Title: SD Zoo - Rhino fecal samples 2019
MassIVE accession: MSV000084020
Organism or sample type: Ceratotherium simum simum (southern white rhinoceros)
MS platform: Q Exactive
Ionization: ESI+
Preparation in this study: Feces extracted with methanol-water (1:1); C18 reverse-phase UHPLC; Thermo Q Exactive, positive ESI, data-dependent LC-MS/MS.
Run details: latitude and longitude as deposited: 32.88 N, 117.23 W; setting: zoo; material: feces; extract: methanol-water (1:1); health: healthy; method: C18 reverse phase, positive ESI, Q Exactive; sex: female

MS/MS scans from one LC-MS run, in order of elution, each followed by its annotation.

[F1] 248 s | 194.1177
strong (>30%): 135.0441 [C8H7O2+ (C3H9N lost)] 194.1177 [C11H16NO2+ (precursor)]
medium (5-30%): 58.0657 [C3H8N+ (C8H8O2 lost)] 171.0332 189.0434
weak (<5%): 81.0701 [C6H9+ (C5H7NO2 lost)] 84.9598 107.0489 [C7H7O+ (C4H9NO lost)] 133.1012 [C10H13+ (CH3NO2 lost)] 153.0547
Annotation: Ion formula C11H16NO2+; adduct and structure open. (p = 1.00).
Candidates for C11H16NO2 [M]+, with the chance of each: (4-carboxyphenyl)methyl-trimethylazanium, C[N+](C)(C)Cc1ccc(C(=O)O)cc1 30%; none of these 70%

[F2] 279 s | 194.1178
strong (>30%): 135.0443 [C8H7O2+ (C3H9N lost)] 194.1178 [C11H16NO2+ (precursor)]
medium (5-30%): 58.0658 [C3H8N+ (C8H8O2 lost)]
weak (<5%): 57.0705 [C4H9+ (C7H7NO2 lost)] 84.9599 93.0701 [C7H9+ (C4H7NO2 lost)] 107.0495 [C7H7O+ (C4H9NO lost)] 138.0551 [C7H8NO2+ (C4H8 lost)] 153.0550 189.0434
Annotation: Ion formula C11H16NO2+; adduct and structure open. (p = 1.00).
Candidates for C11H16NO2 [M]+, with the chance of each: (4-carboxyphenyl)methyl-trimethylazanium, C[N+](C)(C)Cc1ccc(C(=O)O)cc1 30%; none of these 70%

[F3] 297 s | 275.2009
strong (>30%): 133.1014 [C10H13+ (C8H14O2 lost)] 147.1169 [C11H15+ (C7H12O2 lost)] 275.2009 [C18H27O2+ (precursor)]
medium (5-30%): 91.0544 [C7H7+ (C11H20O2 lost)] 105.0702 [C8H9+ (C10H18O2 lost)] 119.0858 [C9H11+ (C9H16O2 lost)] 121.1010 [C9H13+ (C9H14O2 lost)] 145.1017 [C11H13+ (C7H14O2 lost)] 159.1167 [C12H15+ (C6H12O2 lost)] 173.1325 [C13H17+ (C5H10O2 lost)]
Annotation: The ion is best explained as C18H27O2+.

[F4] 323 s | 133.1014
strong (>30%): 91.0543 [C7H7+ (C3H6 lost)] 105.0700 [C8H9+ (C2H4 lost)] 133.1014 [C10H13+ (precursor)]
medium (5-30%): 79.0545 [C6H7+ (C4H6 lost)] 86.0966 89.0023 92.9003 98.0077 107.0608 131.0853
Annotation: Ion formula C10H13+; adduct and structure open. (p = 1.00)

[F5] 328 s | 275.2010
strong (>30%): 133.1013 [C10H13+ (C8H14O2 lost)] 275.2010 [C18H27O2+ (precursor)]
medium (5-30%): 81.0702 [C6H9+ (C12H18O2 lost)] 91.0542 [C7H7+ (C11H20O2 lost)] 105.0700 [C8H9+ (C10H18O2 lost)] 119.0858 [C9H11+ (C9H16O2 lost)] 131.0855 [C10H11+ (C8H16O2 lost)] 145.1012 [C11H13+ (C7H14O2 lost)] 147.1169 [C11H15+ (C7H12O2 lost)] 159.1170 [C12H15+ (C6H12O2 lost)]
Annotation: Ion formula C18H27O2+; adduct and structure open. Likely class: Fatty Acyls. (p = 1.00)

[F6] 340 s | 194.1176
strong (>30%): 135.0441 [C8H7O2+ (C3H9N lost)] 194.1176 [C11H16NO2+ (precursor)]
medium (5-30%): 58.0656 [C3H8N+ (C8H8O2 lost)]
weak (<5%): 84.9600 95.0494 95.0855 107.0494 [C7H7O+ (C4H9NO lost)] 136.0475 167.0701 189.0437
Annotation: Ion formula C11H16NO2+; adduct and structure open. (p = 1.00).
Candidates for C11H16NO2 [M]+, with the chance of each: (4-carboxyphenyl)methyl-trimethylazanium, C[N+](C)(C)Cc1ccc(C(=O)O)cc1 30%; none of these 70%

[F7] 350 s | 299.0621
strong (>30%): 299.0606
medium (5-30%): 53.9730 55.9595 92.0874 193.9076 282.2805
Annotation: No annotation.

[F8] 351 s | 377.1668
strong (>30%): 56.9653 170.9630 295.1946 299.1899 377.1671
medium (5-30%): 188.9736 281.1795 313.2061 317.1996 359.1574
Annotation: Not annotated.

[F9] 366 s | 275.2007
strong (>30%): 105.0698 [C8H9+ (C10H18O2 lost)] 119.0858 [C9H11+ (C9H16O2 lost)] 133.1012 [C10H13+ (C8H14O2 lost)] 147.1171 [C11H15+ (C7H12O2 lost)] 219.1746 [C15H23O+ (C3H4O lost)] 275.2004 [C18H27O2+ (precursor)]
medium (5-30%): 57.0340 [C3H5O+] 91.0543 [C7H7+ (C11H20O2 lost)] 145.1013 [C11H13+ (C7H14O2 lost)] 159.1171 [C12H15+ (C6H12O2 lost)]
Annotation: Ion formula C18H27O2+; adduct and structure open. Likely class: Fatty Acyls. (p = 1.00)

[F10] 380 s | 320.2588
strong (>30%): 91.0545 [C7H7+] 117.0701 [C9H9+] 152.1073 [C9H14NO+ (C11H20O lost)]
medium (5-30%): 57.0704 [C4H9+] 95.0855 [C7H11+] 134.0966 [C9H12N+ (C11H22O2 lost)] 153.1112 302.2496 320.2595 [C20H34NO2+ (precursor)]
weak (<5%): 85.1015 [C6H13+]
Annotation: Likely formula C20H33NO2 ([M+H]+, ion C20H34NO2+). (p = 0.96).
Candidates for C20H33NO2 [M+H]+, with the chance of each: CCCCCCCCCCC(=O)NC(CO)Cc1ccccc1 (in silico) 19%; none of these 81%

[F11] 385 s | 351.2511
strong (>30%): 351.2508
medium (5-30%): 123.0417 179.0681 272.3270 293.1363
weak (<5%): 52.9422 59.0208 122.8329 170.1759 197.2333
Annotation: Not annotated.

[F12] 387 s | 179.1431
strong (>30%): 56.9653 67.0547 [C5H7+ (C7H12O lost)] 81.0701 [C6H9+ (C6H10O lost)] 91.0546 [C7H7+ (C5H12O lost)] 93.0698 [C7H9+ (C5H10O lost)] 95.0857 [C7H11+ (C5H8O lost)] 137.0963 [C9H13O+ (C3H6 lost)] 155.9747 161.1334 [C12H17+ (H2O lost)] 179.1430 [C12H19O+ (precursor)]
Annotation: Ion formula C12H19O+; adduct and structure open. (p = 1.00)

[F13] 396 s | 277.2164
strong (>30%): 93.0701 [C7H9+ (C11H20O2 lost)] 107.0858 [C8H11+ (C10H18O2 lost)] 277.2167 [C18H29O2+ (precursor)]
medium (5-30%): 67.0546 [C5H7+] 79.0546 [C6H7+ (C12H22O2 lost)] 81.0703 [C6H9+ (C12H20O2 lost)] 95.0855 [C7H11+ (C11H18O2 lost)] 121.1012 [C9H13+ (C9H16O2 lost)] 135.1171 [C10H15+ (C8H14O2 lost)] 149.1329 [C11H17+ (C7H12O2 lost)]
Annotation: Ion formula C18H29O2+; adduct and structure open. (p = 1.00)

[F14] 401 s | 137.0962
strong (>30%): 55.9350 95.0858 [C7H11+ (C2H2O lost)] 128.9508 137.0962 [C9H13O+ (precursor)]
medium (5-30%): 67.0547 [C5H7+ (C4H6O lost)] 81.0700 [C6H9+ (C3H4O lost)] 88.9687 109.0648 [C7H9O+ (C2H4 lost)] 109.1013 [C8H13+ (CO lost)] 119.0859 [C9H11+ (H2O lost)]
Annotation: Ion formula C9H13O+; adduct and structure open. (p = 1.00)

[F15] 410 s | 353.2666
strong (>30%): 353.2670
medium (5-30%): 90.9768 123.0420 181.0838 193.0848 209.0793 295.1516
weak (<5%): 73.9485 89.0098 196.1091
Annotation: No confident match or formula.

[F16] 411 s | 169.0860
strong (>30%): 109.0650 [C7H9O+ (C2H4O2 lost)] 123.0806 [C8H11O+ (CH2O2 lost)]
medium (5-30%): 79.0541 [C6H7+ (C3H6O3 lost)] 81.0702 [C6H9+ (C3H4O3 lost)] 84.9598 111.0442 [C6H7O2+ (C3H6O lost)] 127.0759 [C7H11O2+ (C2H2O lost)] 142.9575 155.0633 169.0859 [C9H13O3+ (precursor)]
Annotation: Likely formula C9H12O3 ([M+H]+, ion C9H13O3+). (p = 0.87).
Candidates for C9H12O3 [M+H]+, with the chance of each: 3-methyl-2-(3-oxobutyl)-2H-furan-5-one, CC(=O)CCC1OC(=O)C=C1C 18%; 3,5-dimethyl-5-(2-oxopropyl)furan-2-one, CC(=O)CC1(C)C=C(C)C(=O)O1 14%; CC(=O)CCC1=C(C)COC1=O (in silico) 7%; CC(=O)CC1OC(=O)C(C)=C1C (in silico) 3%; none of these 58%

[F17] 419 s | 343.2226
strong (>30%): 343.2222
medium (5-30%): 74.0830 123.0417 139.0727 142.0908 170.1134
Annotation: No annotation.

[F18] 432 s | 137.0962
strong (>30%): 95.0857 [C7H11+ (C2H2O lost)] 137.0963 [C9H13O+ (precursor)]
medium (5-30%): 55.9351 67.0547 [C5H7+ (C4H6O lost)] 81.0701 [C6H9+ (C3H4O lost)] 109.0649 [C7H9O+ (C2H4 lost)] 109.1010 [C8H13+ (CO lost)] 111.9691 122.0725 [C8H10O+•] 128.9509
Annotation: Ion formula C9H13O+; adduct and structure open. (p = 1.00)

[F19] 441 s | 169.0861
strong (>30%): 81.0701 [C6H9+ (C3H4O3 lost)] 109.0651 [C7H9O+ (C2H4O2 lost)] 123.0806 [C8H11O+ (CH2O2 lost)]
medium (5-30%): 50.9947 69.8896 111.0441 [C6H7O2+ (C3H6O lost)] 127.0755 [C7H11O2+ (C2H2O lost)] 141.0907 [C8H13O2+ (CO lost)] 169.0864 [C9H13O3+ (precursor)]
weak (<5%): 91.1229
Annotation: Likely formula C9H12O3 ([M+H]+, ion C9H13O3+). (p = 0.95).
Candidates for C9H12O3 [M+H]+, with the chance of each: 3-methyl-2-(3-oxobutyl)-2H-furan-5-one, CC(=O)CCC1OC(=O)C=C1C 40%; 3,5-dimethyl-5-(2-oxopropyl)furan-2-one, CC(=O)CC1(C)C=C(C)C(=O)O1 10%; CC(=O)CCC1=C(C)COC1=O (in silico) 5%; none of these 45%

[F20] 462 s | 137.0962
strong (>30%): 95.0858 [C7H11+ (C2H2O lost)] 137.0963 [C9H13O+ (precursor)]
medium (5-30%): 55.9350 57.0704 [C4H9+ (C5H4O lost)] 67.0547 [C5H7+ (C4H6O lost)] 81.0701 [C6H9+ (C3H4O lost)] 109.0648 [C7H9O+ (C2H4 lost)] 109.1012 [C8H13+ (CO lost)] 128.9512
weak (<5%): 91.0540 [C7H7+ (C2H6O lost)]
Annotation: Ion formula C9H13O+; adduct and structure open. (p = 1.00)

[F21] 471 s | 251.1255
strong (>30%): 193.0837 [C9H14NaO3+ (C3H6O lost)] 251.1256 [C12H20NaO4+ (precursor)]
weak (<5%): 82.9367 162.9853 191.1438
Annotation: Ion formula C12H20NaO4+; adduct and structure open. (p = 0.93)

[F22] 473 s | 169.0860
strong (>30%): 81.0701 [C6H9+ (C3H4O3 lost)] 109.0648 [C7H9O+ (C2H4O2 lost)] 111.0442 [C6H7O2+ (C3H6O lost)] 123.0804 [C8H11O+ (CH2O2 lost)]
medium (5-30%): 95.0853 [C7H11+ (C2H2O3 lost)] 117.9595 119.9575 127.0754 [C7H11O2+ (C2H2O lost)] 151.0758 [C9H11O2+ (H2O lost)] 169.0862 [C9H13O3+ (precursor)]
Annotation: Likely formula C9H12O3 ([M+H]+, ion C9H13O3+). (p = 0.94).
Candidates for C9H12O3 [M+H]+, with the chance of each: 3-methyl-2-(3-oxobutyl)-2H-furan-5-one, CC(=O)CCC1OC(=O)C=C1C 40%; 3,5-dimethyl-5-(2-oxopropyl)furan-2-one, CC(=O)CC1(C)C=C(C)C(=O)O1 10%; CC(=O)CCC1=C(C)COC1=O (in silico) 5%; none of these 45%

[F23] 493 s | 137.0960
strong (>30%): 95.0857 [C7H11+ (C2H2O lost)] 137.0962 [C9H13O+ (precursor)]
medium (5-30%): 55.9349 67.0545 [C5H7+ (C4H6O lost)] 81.0701 [C6H9+ (C3H4O lost)] 109.0650 [C7H9O+ (C2H4 lost)] 109.1013 [C8H13+ (CO lost)] 110.0709 122.0725 [C8H10O+•] 128.9506
Annotation: Ion formula C9H13O+; adduct and structure open. (p = 1.00)

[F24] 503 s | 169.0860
strong (>30%): 81.0701 [C6H9+ (C3H4O3 lost)] 109.0649 [C7H9O+ (C2H4O2 lost)] 123.0804 [C8H11O+ (CH2O2 lost)]
medium (5-30%): 110.0681 111.0442 [C6H7O2+ (C3H6O lost)] 117.9593 119.9573 127.0754 [C7H11O2+ (C2H2O lost)] 151.0762 [C9H11O2+ (H2O lost)] 169.0859 [C9H13O3+ (precursor)]
Annotation: Likely formula C9H12O3 ([M+H]+, ion C9H13O3+). (p = 0.95).
Candidates for C9H12O3 [M+H]+, with the chance of each: 3-methyl-2-(3-oxobutyl)-2H-furan-5-one, CC(=O)CCC1OC(=O)C=C1C 40%; 3,5-dimethyl-5-(2-oxopropyl)furan-2-one, CC(=O)CC1(C)C=C(C)C(=O)O1 10%; CC(=O)CCC1=C(C)COC1=O (in silico) 5%; none of these 45%

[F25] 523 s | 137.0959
strong (>30%): 95.0855 [C7H11+ (C2H2O lost)] 137.0961 [C9H13O+ (precursor)]
medium (5-30%): 67.0546 [C5H7+ (C4H6O lost)] 81.0700 [C6H9+ (C3H4O lost)] 95.0606 109.0647 [C7H9O+ (C2H4 lost)] 109.1013 [C8H13+ (CO lost)] 122.0726 [C8H10O+•] 128.9509
weak (<5%): 95.0492 [C6H7O+ (C3H6 lost)]
Annotation: Ion formula C9H13O+; adduct and structure open. (p = 1.00)

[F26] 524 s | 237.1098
strong (>30%): 179.0683 [C8H12NaO3+ (C3H6O lost)] 237.1101 [C11H18NaO4+ (precursor)]
medium (5-30%): 123.0420 [C5H8NaO2+ (C6H10O2 lost)] 137.0956 [C9H13O+ (C2H5NaO3 lost)] 159.1159 179.1062 [C11H15O2+ (H3NaO2 lost)] 186.8463 195.1371
weak (<5%): 50.9494 59.9960
Annotation: Ion formula C11H18NaO4+; adduct and structure open. (p = 0.98)

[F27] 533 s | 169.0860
strong (>30%): 81.0701 [C6H9+ (C3H4O3 lost)] 109.0648 [C7H9O+ (C2H4O2 lost)] 123.0806 [C8H11O+ (CH2O2 lost)]
medium (5-30%): 63.9401 95.0851 [C7H11+ (C2H2O3 lost)] 111.0443 [C6H7O2+ (C3H6O lost)] 127.0753 [C7H11O2+ (C2H2O lost)] 151.1112 169.0858 [C9H13O3+ (precursor)]
Annotation: Likely formula C9H12O3 ([M+H]+, ion C9H13O3+). (p = 0.78).
Candidates for C9H12O3 [M+H]+, with the chance of each: 3-methyl-2-(3-oxobutyl)-2H-furan-5-one, CC(=O)CCC1OC(=O)C=C1C 24%; CC(=O)CCC1=C(C)COC1=O (in silico) 8%; 3,5-dimethyl-5-(2-oxopropyl)furan-2-one, CC(=O)CC1(C)C=C(C)C(=O)O1 5%; 2-(3-oxobutyl)cyclopentane-1,3-dione, CC(=O)CCC1C(=O)CCC1=O 3%; none of these 60%

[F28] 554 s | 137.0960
strong (>30%): 95.0854 [C7H11+ (C2H2O lost)] 137.0961 [C9H13O+ (precursor)]
medium (5-30%): 67.0546 [C5H7+ (C4H6O lost)] 81.0699 [C6H9+ (C3H4O lost)] 95.0606 96.0809 109.0646 [C7H9O+ (C2H4 lost)] 109.1013 [C8H13+ (CO lost)] 110.0713 122.0726 [C8H10O+•]
Annotation: Ion formula C9H13O+; adduct and structure open. (p = 1.00)

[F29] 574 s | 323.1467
strong (>30%): 323.1470 [C15H24NaO6+ (precursor)]
medium (5-30%): 123.0415 [C5H8NaO2+] 136.1779 165.0515 [C7H10NaO3+ (C8H14O3 lost)] 209.0785 [C9H14NaO4+ (C6H10O2 lost)] 217.0071 222.9456 235.1310 [C12H20NaO3+ (C3H4O3 lost)] 265.1052 [C12H18NaO5+ (C3H6O lost)] 310.6613
Annotation: Likely formula C15H24O6 ([M+Na]+, ion C15H24NaO6+). (p = 0.93).
Candidates for C15H24O6 [M+Na]+, with the chance of each: C=CCOC1C(C2COC(C)(C)O2)OC2OC(C)(C)OC21 6%; C=CCC1(O)C(C2COC(C)(C)O2)OC2OC(C)(C)OC21 6%; C=CC1(O)C2OC(C)(C)OC2OC1(C)C1COC(C)(C)O1 3%; none of these 85%

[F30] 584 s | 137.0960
strong (>30%): 95.0855 [C7H11+ (C2H2O lost)] 137.0961 [C9H13O+ (precursor)]
medium (5-30%): 67.0545 [C5H7+ (C4H6O lost)] 81.0700 [C6H9+ (C3H4O lost)] 109.0644 [C7H9O+ (C2H4 lost)] 109.1013 [C8H13+ (CO lost)]
Annotation: Ion formula C9H13O+; adduct and structure open. (p = 1.00).
Candidates for C9H12O [M+H]+, with the chance of each: 4-Ethyl-2-methylphenol, CCc1ccc(O)c(C)c1 5%; 2-Ethyl-6-methylphenol, CCc1cccc(C)c1O 4%; Cc1ccc(C(C)O)cc1 4%; 2-Ethyl-4-methylphenol, CCc1cc(C)ccc1O 3%; none of these 84%

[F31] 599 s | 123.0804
strong (>30%): 123.0805 [C8H11O+ (precursor)]
medium (5-30%): 81.0702 [C6H9+ (C2H2O lost)] 95.0855 [C7H11+ (CO lost)]
weak (<5%): 67.0547 [C5H7+ (C3H4O lost)] 83.0606 95.0605 105.0708 [C8H9+ (H2O lost)] 107.0604 116.0039
Annotation: Likely formula C8H10O ([M+H]+, ion C8H11O+). Likely class: Phenols. (p = 0.99).
Candidates for C8H10O [M+H]+, with the chance of each: 3,4-Xylenol, Cc1ccc(O)cc1C 8%; 2,6-Xylenol, Cc1cccc(C)c1O 6%; 4-Ethylphenol, CCc1ccc(O)cc1 5%; 2,4-dimethylphenol, Cc1ccc(O)c(C)c1 4%; 2,3-dimethylphenol, Cc1cccc(O)c1C 4%; none of these 73%

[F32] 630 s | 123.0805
strong (>30%): 123.0805 [C8H11O+ (precursor)]
medium (5-30%): 81.0702 [C6H9+ (C2H2O lost)]
weak (<5%): 67.0547 [C5H7+ (C3H4O lost)] 79.0547 [C6H7+ (C2H4O lost)] 82.0653 83.0606 95.0599 95.0856 [C7H11+ (CO lost)] 105.0698 [C8H9+ (H2O lost)] 107.0602
Annotation: Ion formula C8H11O+; adduct and structure open. (p = 1.00)

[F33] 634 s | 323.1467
strong (>30%): 323.1467 [C15H24NaO6+ (precursor)]
medium (5-30%): 123.0413 [C5H8NaO2+] 193.0843 [C9H14NaO3+ (C6H10O3 lost)] 235.1296 265.1053 [C12H18NaO5+ (C3H6O lost)] 303.9717
Annotation: Ion formula C15H24NaO6+; adduct and structure open. (p = 0.93)

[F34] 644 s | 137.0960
strong (>30%): 137.0960 [C9H13O+ (precursor)]
medium (5-30%): 53.0491 67.0546 [C5H7+ (C4H6O lost)] 81.0700 [C6H9+ (C3H4O lost)] 95.0856 [C7H11+ (C2H2O lost)] 109.1012 [C8H13+ (CO lost)]
Annotation: Ion formula C9H13O+; adduct and structure open. (p = 0.99)

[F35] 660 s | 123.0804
strong (>30%): 123.0805 [C8H11O+ (precursor)]
weak (<5%): 64.0470 67.0546 [C5H7+ (C3H4O lost)] 81.0700 [C6H9+ (C2H2O lost)] 83.0605 93.0694 [C7H9+ (CH2O lost)] 95.0855 [C7H11+ (CO lost)] 98.0688 107.0603 108.0575 [C7H8O+•]
Annotation: Likely formula C8H10O ([M+H]+, ion C8H11O+). Likely class: Phenols. (p = 0.97).
Candidates for C8H10O [M+H]+, with the chance of each: 3,4-Xylenol, Cc1ccc(O)cc1C 8%; 2,6-Xylenol, Cc1cccc(C)c1O 6%; 4-Ethylphenol, CCc1ccc(O)cc1 5%; 2,4-dimethylphenol, Cc1ccc(O)c(C)c1 4%; 2,3-dimethylphenol, Cc1cccc(O)c1C 4%; none of these 73%

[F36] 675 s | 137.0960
strong (>30%): 137.0960 [C9H13O+ (precursor)]
medium (5-30%): 67.0546 [C5H7+ (C4H6O lost)] 81.0698 [C6H9+ (C3H4O lost)] 95.0855 [C7H11+ (C2H2O lost)] 109.1013 [C8H13+ (CO lost)] 122.0729 [C8H10O+•]
Annotation: Ion formula C9H13O+; adduct and structure open. (p = 0.99)

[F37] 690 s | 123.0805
strong (>30%): 123.0805 [C8H11O+ (precursor)]
medium (5-30%): 81.0701 [C6H9+ (C2H2O lost)] 95.0854 [C7H11+ (CO lost)]
weak (<5%): 67.0545 [C5H7+ (C3H4O lost)] 79.0546 [C6H7+ (C2H4O lost)] 83.0606 105.0700 [C8H9+ (H2O lost)] 108.0569 [C7H8O+•]
Annotation: Likely formula C8H10O ([M+H]+, ion C8H11O+). Likely class: Phenols. (p = 0.98).
Candidates for C8H10O [M+H]+, with the chance of each: 3,4-Xylenol, Cc1ccc(O)cc1C 8%; 2,6-Xylenol, Cc1cccc(C)c1O 6%; 4-Ethylphenol, CCc1ccc(O)cc1 5%; 2,4-dimethylphenol, Cc1ccc(O)c(C)c1 4%; 2,3-dimethylphenol, Cc1cccc(O)c1C 4%; none of these 73%

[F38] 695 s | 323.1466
strong (>30%): 323.1472 [C15H24NaO6+ (precursor)]
medium (5-30%): 123.0421 [C5H8NaO2+] 179.0211 209.0784 [C9H14NaO4+ (C6H10O2 lost)] 235.1319 259.8553 265.1047 [C12H18NaO5+ (C3H6O lost)]
weak (<5%): 79.0791
Annotation: Likely formula C15H24O6 ([M+Na]+, ion C15H24NaO6+). (p = 0.96).
Candidates for C15H24O6 [M+Na]+, with the chance of each: C=CCOC1C(C2COC(C)(C)O2)OC2OC(C)(C)OC21 6%; C=CCC1(O)C(C2COC(C)(C)O2)OC2OC(C)(C)OC21 6%; C=CC1(O)C2OC(C)(C)OC2OC1(C)C1COC(C)(C)O1 3%; none of these 85%

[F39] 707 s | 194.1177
strong (>30%): 135.0442 [C8H7O2+ (C3H9N lost)] 194.1172 [C11H16NO2+ (precursor)]
medium (5-30%): 58.0656 [C3H8N+ (C8H8O2 lost)] 124.0869
weak (<5%): 103.0413 149.0715
Annotation: Likely formula C11H15NO2 ([M+H]+, ion C11H16NO2+). (p = 0.92).
Candidates for C11H15NO2 [M+H]+, with the chance of each: 1,3-Benzodioxolylbutanamine, CCC(N)Cc1ccc2c(c1)OCO2 10%; CNC(C)Cc1cccc(C(=O)O)c1 (in silico) 4%; 3-[[ethyl(methyl)amino]methyl]benzoic acid, CCN(C)Cc1cccc(C(=O)O)c1 3%; none of these 83%

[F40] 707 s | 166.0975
strong (>30%): 124.0870 [C6H10N3+ (C2H2O lost)]
medium (5-30%): 83.0605 [C4H7N2+ (C4H5NO lost)] 107.0605 [C6H7N2+ (C2H5NO lost)] 125.0711 [C6H9N2O+ (C2H3N lost)] 148.0869 [C8H10N3+ (H2O lost)] 166.0975 [C8H12N3O+ (precursor)]
weak (<5%): 125.0822 125.0906
Annotation: Likely formula C8H11N3O ([M+H]+, ion C8H12N3O+). (p = 0.88).
Candidates for C8H11N3O [M+H]+, with the chance of each: N-(2,5-dimethylpyrimidin-4-yl)acetamide, CC(=O)Nc1nc(C)ncc1C (in silico) 9%; CC(=O)Nc1cnc(C)nc1C (in silico) 4%; CC(=O)Nc1nc(C)cnc1C (in silico) 4%; none of these 83%

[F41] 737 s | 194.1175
strong (>30%): 84.9599 135.0442 [C8H7O2+ (C3H9N lost)] 194.1177 [C11H16NO2+ (precursor)]
medium (5-30%): 58.0656 [C3H8N+ (C8H8O2 lost)] 102.9704 170.9144 188.9246
weak (<5%): 107.0491 120.9809 170.9734
Annotation: Ion formula C11H16NO2+; adduct and structure open. (p = 1.00).
Candidates for C11H16NO2 [M]+, with the chance of each: (4-carboxyphenyl)methyl-trimethylazanium, C[N+](C)(C)Cc1ccc(C(=O)O)cc1 32%; (3-carboxyphenyl)methyl-trimethylazanium, C[N+](C)(C)Cc1cccc(C(=O)O)c1 5%; none of these 63%
